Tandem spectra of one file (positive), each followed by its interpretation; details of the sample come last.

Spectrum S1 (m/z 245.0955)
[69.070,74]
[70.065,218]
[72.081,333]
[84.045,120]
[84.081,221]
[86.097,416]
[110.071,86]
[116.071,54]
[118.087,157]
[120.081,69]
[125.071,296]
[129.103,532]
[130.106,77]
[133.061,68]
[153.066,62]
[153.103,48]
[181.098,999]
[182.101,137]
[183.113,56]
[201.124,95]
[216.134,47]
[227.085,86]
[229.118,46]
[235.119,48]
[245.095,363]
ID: C10H17N2O3S+; most likely C10H16N2O3S as [M+H]+. No structure assigned. (p = 0.82). tR 0.9 min.
Peaks: 69.070 = C5H9+ (loss of C5H8N2O3S); 70.065 = C4H8N+ (loss of C6H9NO3S); 72.081 = C4H10N+ (loss of C6H7NO3S); 84.045 = C4H6NO+ (loss of C6H11NO2S); 84.081 = C5H10N+ (loss of C5H7NO3S); 86.097 = C5H12N+ (loss of C5H5NO3S); 116.071 = C5H10NO2+ (loss of C5H7NOS); 118.087 = C5H12NO2+ (loss of C5H5NOS); 120.081 = C8H10N+ (loss of C2H7NO3S); 125.071 = C6H9N2O+ (loss of C4H8O2S); 129.103 = C6H13N2O+ (loss of C4H4O2S); 133.061 = C4H9N2O3+ (loss of C6H8S); 153.066 = C7H9N2O2+ (loss of C3H8OS); 153.103 = C8H13N2O+ (loss of C2H4O2S); 181.098 = C9H13N2O2+ (loss of CH4OS); 183.113 = C9H15N2O2+ (loss of CH2OS); 201.124 = C9H17N2O3+ (loss of CS); 227.085 = C10H15N2O2S+ (loss of H2O); 245.095 = precursor
Structure candidates for C10H16N2O3S [M+H]+, most likely first: Cyclo(L-Pro-OMet), C[S+]([O-])CCC1NC(=O)C2CCCN2C1=O (0.32); something else (0.68)

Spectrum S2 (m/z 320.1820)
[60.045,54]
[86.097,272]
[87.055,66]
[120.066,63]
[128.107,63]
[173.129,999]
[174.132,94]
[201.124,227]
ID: C13H26N3O6+; most likely C13H25N3O6 as [M+H]+. No structure assigned. (p = 0.99). tR 1.0 min.
Peaks: 60.045 = C2H6NO+; 86.097 = C5H12N+; 87.055 = C3H7N2O+; 120.066 = C4H10NO3+; 128.107 = C7H14NO+ (loss of C6H12N2O5); 173.129 = C8H17N2O2+ (loss of C5H9NO4); 201.124 = C9H17N2O3+ (loss of C4H9NO3)
Structure candidates for C13H25N3O6 [M+H]+, most likely first: Ser-Ile-Thr, CCC(C)C(NC(=O)C(N)CO)C(=O)NC(C(=O)O)C(C)O (0.43); Ser-Leu-Thr, CC(C)CC(NC(=O)C(N)CO)C(=O)NC(C(=O)O)C(C)O (0.07); something else (0.50)

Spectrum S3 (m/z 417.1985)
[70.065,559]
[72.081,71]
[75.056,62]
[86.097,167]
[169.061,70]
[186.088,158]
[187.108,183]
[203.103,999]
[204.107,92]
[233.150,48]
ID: C17H29N4O8+; most likely C17H28N4O8 as [M+H]+. No structure assigned. (p = 0.92). tR 1.0 min.
Peaks: 70.065 = C4H8N+; 72.081 = C4H10N+; 75.056 = C2H7N2O+; 86.097 = C5H12N+; 169.061 = C7H9N2O3+; 186.088 = C7H12N3O3+; 187.108 = C8H15N2O3+; 203.103 = C8H15N2O4+; 233.150 = C10H21N2O4+ (loss of C7H8N2O4)
Structure candidates for C17H28N4O8 [M+H]+, most likely first: CC(C)C(NC(=O)C(N)CC(=O)O)C(=O)N1CCCC1C(=O)NC(CO)C(=O)O (in silico) (0.16); something else (0.84)

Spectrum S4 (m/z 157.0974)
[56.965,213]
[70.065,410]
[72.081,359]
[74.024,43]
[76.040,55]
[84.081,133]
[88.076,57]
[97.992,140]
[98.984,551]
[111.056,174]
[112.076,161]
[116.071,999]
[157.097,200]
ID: Composition C7H13N2O2+; not identified further. Class: Carboxylic acids and derivatives. (p = 0.99). tR 1.0 min.
Peaks: 70.065 = C4H8N+ (loss of C3H5NO2); 72.081 = C4H10N+ (loss of C3H3NO2); 74.024 = C2H4NO2+ (loss of C5H9N); 76.040 = C2H6NO2+ (loss of C5H7N); 84.081 = C5H10N+ (loss of C2H3NO2); 88.076 = C4H10NO+ (loss of C3H3NO); 111.056 = C5H7N2O+ (loss of C2H6O); 112.076 = C6H10NO+ (loss of CH3NO); 116.071 = C5H10NO2+ (loss of C2H3N); 157.097 = precursor

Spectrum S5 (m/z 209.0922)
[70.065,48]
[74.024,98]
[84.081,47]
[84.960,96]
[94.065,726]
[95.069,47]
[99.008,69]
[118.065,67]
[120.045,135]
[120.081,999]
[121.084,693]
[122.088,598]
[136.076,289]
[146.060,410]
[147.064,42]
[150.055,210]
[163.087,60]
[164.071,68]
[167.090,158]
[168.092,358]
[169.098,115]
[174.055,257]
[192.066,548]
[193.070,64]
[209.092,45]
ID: Kynurenine, Nc1ccccc1C(=O)CC(N)C(=O)O; C10H12N2O3, [M+H]+. No standard was run. (p = 0.94). tR 1.1 min.
Peaks: 70.065 = C4H8N+ (loss of C6H5NO3); 74.024 = C2H4NO2+ (loss of C8H9NO); 84.081 = C5H10N+ (loss of C5H3NO3); 94.065 = C6H8N+ (loss of C4H5NO3); 99.008 = C4H3O3+ (loss of C6H10N2); 118.065 = C8H8N+ (loss of C2H5NO3); 120.045 = C7H6NO+ (loss of C3H7NO2); 120.081 = C8H10N+ (loss of C2H3NO3); 136.076 = C8H10NO+ (loss of C2H3NO2); 146.060 = C9H8NO+ (loss of CH5NO2); 150.055 = C8H8NO2+ (loss of C2H5NO); 163.087 = C9H11N2O+ (loss of CH2O2); 164.071 = C9H10NO2+ (loss of CH3NO); 174.055 = C10H8NO2+ (loss of H2O + NH3); 192.066 = C10H10NO3+ (loss of NH3); 209.092 = precursor
Structure candidates for C10H12N2O3 [M+H]+, most likely first: Kynurenine, Nc1ccccc1C(=O)CC(N)C(=O)O (0.94); something else (0.06)

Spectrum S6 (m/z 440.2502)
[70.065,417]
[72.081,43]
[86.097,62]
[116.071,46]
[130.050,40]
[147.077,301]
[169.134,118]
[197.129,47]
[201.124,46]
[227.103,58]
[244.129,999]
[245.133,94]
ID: C20H34N5O6+; most likely C20H33N5O6 as [M+H]+. No structure assigned. (p = 0.99). tR 1.1 min.
Peaks: 70.065 = C4H8N+; 72.081 = C4H10N+; 86.097 = C5H12N+; 116.071 = C5H10NO2+; 130.050 = C5H8NO3+; 147.077 = C5H11N2O3+; 169.134 = C9H17N2O+; 197.129 = C10H17N2O2+; 201.124 = C9H17N2O3+; 227.103 = C10H15N2O4+; 244.129 = C10H18N3O4+ (loss of C10H16N2O2)
Structure candidates for C20H33N5O6 [M+H]+, most likely first: CC(C)C(NC(=O)C1CCCN1)C(=O)N1CCCC1C(=O)NC(CCC(N)=O)C(=O)O (in silico) (0.22); something else (0.78)

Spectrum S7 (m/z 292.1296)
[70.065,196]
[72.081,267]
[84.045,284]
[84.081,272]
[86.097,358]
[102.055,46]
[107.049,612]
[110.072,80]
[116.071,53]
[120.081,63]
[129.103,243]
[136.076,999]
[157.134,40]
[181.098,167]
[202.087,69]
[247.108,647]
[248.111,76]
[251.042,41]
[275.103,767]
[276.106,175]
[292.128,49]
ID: Composition C14H18N3O4+; not identified further. (p = 1.00). tR 1.1 min.
Peaks: 70.065 = C4H8N+; 72.081 = C4H10N+; 84.045 = C4H6NO+; 84.081 = C5H10N+; 86.097 = C5H12N+; 102.055 = C4H8NO2+ (loss of C10H10N2O2); 107.049 = C7H7O+ (loss of C7H11N3O3); 110.072 = C5H8N3+ (loss of C9H10O4); 116.071 = C5H10NO2+ (loss of C9H8N2O2); 120.081 = C8H10N+ (loss of C6H8N2O4); 129.103 = C6H13N2O+ (loss of C8H5NO3); 136.076 = C8H10NO+ (loss of C6H8N2O3); 181.098 = C9H13N2O2+ (loss of C5H5NO2); 202.087 = C12H12NO2+ (loss of C2H6N2O2); 247.108 = C13H15N2O3+ (loss of CH3NO); 275.103 = C14H15N2O4+ (loss of NH3); 292.128 = precursor
Structure candidates for C14H17N3O4 [M+H]+, most likely first: NC(=O)CCC1NC(=O)C(Cc2ccc(O)cc2)NC1=O (in silico) (0.12); something else (0.88)

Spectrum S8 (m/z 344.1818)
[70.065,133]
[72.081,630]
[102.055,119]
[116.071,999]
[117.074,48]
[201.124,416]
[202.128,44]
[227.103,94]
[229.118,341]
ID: C15H26N3O6+; most likely C15H25N3O6 as [M+H]+. No structure assigned. Class: Carboxylic acids and derivatives. (p = 1.00). tR 1.2 min.
Peaks: 70.065 = C4H8N+; 72.081 = C4H10N+; 102.055 = C4H8NO2+; 116.071 = C5H10NO2+; 201.124 = C9H17N2O3+ (loss of C6H9NO3); 227.103 = C10H15N2O4+ (loss of C5H11NO2); 229.118 = C10H17N2O4+ (loss of C5H9NO2)
Structure candidates for C15H25N3O6 [M+H]+, most likely first: Val-Glu-Pro, CC(C)C(N)C(=O)NC(CCC(=O)O)C(=O)N1CCCC1C(=O)O (0.38); Glu-Val-Pro, CC(C)C(NC(=O)C(N)CCC(=O)O)C(=O)N1CCCC1C(=O)O (0.11); something else (0.51)

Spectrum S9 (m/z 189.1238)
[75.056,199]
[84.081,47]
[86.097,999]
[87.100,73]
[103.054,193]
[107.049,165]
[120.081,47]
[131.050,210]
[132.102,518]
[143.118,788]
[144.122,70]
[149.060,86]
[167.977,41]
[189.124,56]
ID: C8H17N2O3+; most likely C8H16N2O3 as [M+H]+. No structure assigned. (p = 0.99). tR 1.2 min.
Peaks: 75.056 = C2H7N2O+ (loss of C6H10O2); 84.081 = C5H10N+ (loss of C3H7NO3); 86.097 = C5H12N+ (loss of C3H5NO3); 107.049 = C7H7O+ (loss of CH10N2O2); 132.102 = C6H14NO2+ (loss of C2H3NO); 143.118 = C7H15N2O+ (loss of CH2O2); 189.124 = precursor
Structure candidates for C8H16N2O3 [M+H]+, most likely first: Gly-Ile, CCC(C)C(NC(=O)CN)C(=O)O (0.30); Gly-Leu, CC(C)CC(NC(=O)CN)C(=O)O (0.08); something else (0.62)

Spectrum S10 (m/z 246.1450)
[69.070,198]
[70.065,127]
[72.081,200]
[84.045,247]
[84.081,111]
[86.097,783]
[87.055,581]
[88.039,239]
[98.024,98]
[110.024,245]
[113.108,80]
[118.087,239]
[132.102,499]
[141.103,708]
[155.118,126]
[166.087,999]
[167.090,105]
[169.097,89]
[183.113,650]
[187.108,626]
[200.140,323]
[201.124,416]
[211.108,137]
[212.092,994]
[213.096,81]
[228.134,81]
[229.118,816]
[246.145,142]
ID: C10H20N3O4+; most likely C10H19N3O4 as [M+H]+. No structure assigned. (p = 0.96). tR 1.2 min.
Peaks: 69.070 = C5H9+ (loss of C5H11N3O4); 70.065 = C4H8N+ (loss of C6H12N2O4); 72.081 = C4H10N+ (loss of C6H10N2O4); 84.045 = C4H6NO+ (loss of C6H14N2O3); 84.081 = C5H10N+ (loss of C5H10N2O4); 86.097 = C5H12N+ (loss of C5H8N2O4); 87.055 = C3H7N2O+ (loss of C7H13NO3); 88.039 = C3H6NO2+ (loss of C7H14N2O2); 98.024 = C4H4NO2+ (loss of C6H16N2O2); 110.024 = C5H4NO2+ (loss of C5H16N2O2); 113.108 = C6H13N2+ (loss of C4H7NO4); 118.087 = C5H12NO2+ (loss of C5H8N2O2); 132.102 = C6H14NO2+ (loss of C4H6N2O2); 141.103 = C7H13N2O+ (loss of C3H7NO3); 155.118 = C8H15N2O+ (loss of C2H5NO3); 166.087 = C9H12NO2+ (loss of CH8N2O2); 169.097 = C8H13N2O2+ (loss of C2H7NO2); 183.113 = C9H15N2O2+ (loss of CH5NO2); 187.108 = C8H15N2O3+ (loss of C2H5NO); 200.140 = C9H18N3O2+ (loss of CH2O2); 201.124 = C9H17N2O3+ (loss of CH3NO); 211.108 = C10H15N2O3+ (loss of H2O + NH3); 228.134 = C10H18N3O3+ (loss of H2O); 229.118 = C10H17N2O4+ (loss of NH3); 246.145 = precursor
Structure candidates for C10H19N3O4 [M+H]+, most likely first: Asparaginyl-Isoleucine, CCC(C)C(NC(=O)C(N)CC(N)=O)C(=O)O (0.18); Asn-Leu, CC(C)CC(NC(=O)C(N)CC(N)=O)C(=O)O (0.04); something else (0.78)

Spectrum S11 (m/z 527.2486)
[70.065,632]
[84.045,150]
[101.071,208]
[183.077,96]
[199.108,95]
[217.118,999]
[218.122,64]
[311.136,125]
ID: C22H35N6O9+; most likely C22H34N6O9 as [M+H]+. No structure assigned. (p = 0.97). tR 1.2 min.
Peaks: 70.065 = C4H8N+; 84.045 = C4H6NO+; 101.071 = C4H9N2O+; 183.077 = C8H11N2O3+; 199.108 = C9H15N2O3+; 217.118 = C9H17N2O4+; 311.136 = C13H19N4O5+
Structure candidates for C22H34N6O9 [M+H]+, most likely first: CC(NC(=O)C1CCC(=O)N1)C(=O)NC(CCC(N)=O)C(=O)N1CCCC1C(=O)NC(C(=O)O)C(C)O (in silico) (0.15); something else (0.85)

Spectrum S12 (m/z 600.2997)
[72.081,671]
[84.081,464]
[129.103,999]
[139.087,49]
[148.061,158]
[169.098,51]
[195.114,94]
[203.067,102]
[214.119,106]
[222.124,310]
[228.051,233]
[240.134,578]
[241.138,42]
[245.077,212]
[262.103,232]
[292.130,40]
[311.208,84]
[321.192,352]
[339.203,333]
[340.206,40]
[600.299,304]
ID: C25H42N7O10+; most likely C25H41N7O10 as [M+H]+. No structure assigned. Class: Peptidomimetics. (p = 0.92). tR 1.3 min.
Peaks: 72.081 = C4H10N+; 84.081 = C5H10N+; 129.103 = C6H13N2O+; 139.087 = C7H11N2O+; 148.061 = C5H10NO4+; 169.098 = C8H13N2O2+; 195.114 = C10H15N2O2+; 214.119 = C9H16N3O3+; 222.124 = C11H16N3O2+; 228.051 = C9H10NO6+; 240.134 = C11H18N3O3+; 245.077 = C9H13N2O6+; 262.103 = C9H16N3O6+; 600.299 = precursor
Structure candidates for C25H41N7O10 [M+H]+, most likely first: CC(C)C(NC(=O)C(CCCCN)NC(=O)C1CCC(=O)N1)C(=O)NC(CC(N)=O)C(=O)NC(CCC(=O)O)C(=O)O (in silico) (0.18); something else (0.82)

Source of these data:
Source: Staphylococcus aureus
Acquired on: Q Exactive
Preparation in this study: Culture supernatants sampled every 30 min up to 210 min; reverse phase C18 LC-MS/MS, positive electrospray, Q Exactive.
Sample: material: culture supernatant; method: C18 reverse phase, positive mode, Q Exactive; medium: RPMI + 10% LB; time: 090 min
Project: U01 ReDU-MS2 Staphylococcus Aureus USA300 Orbitrap Tandem MS
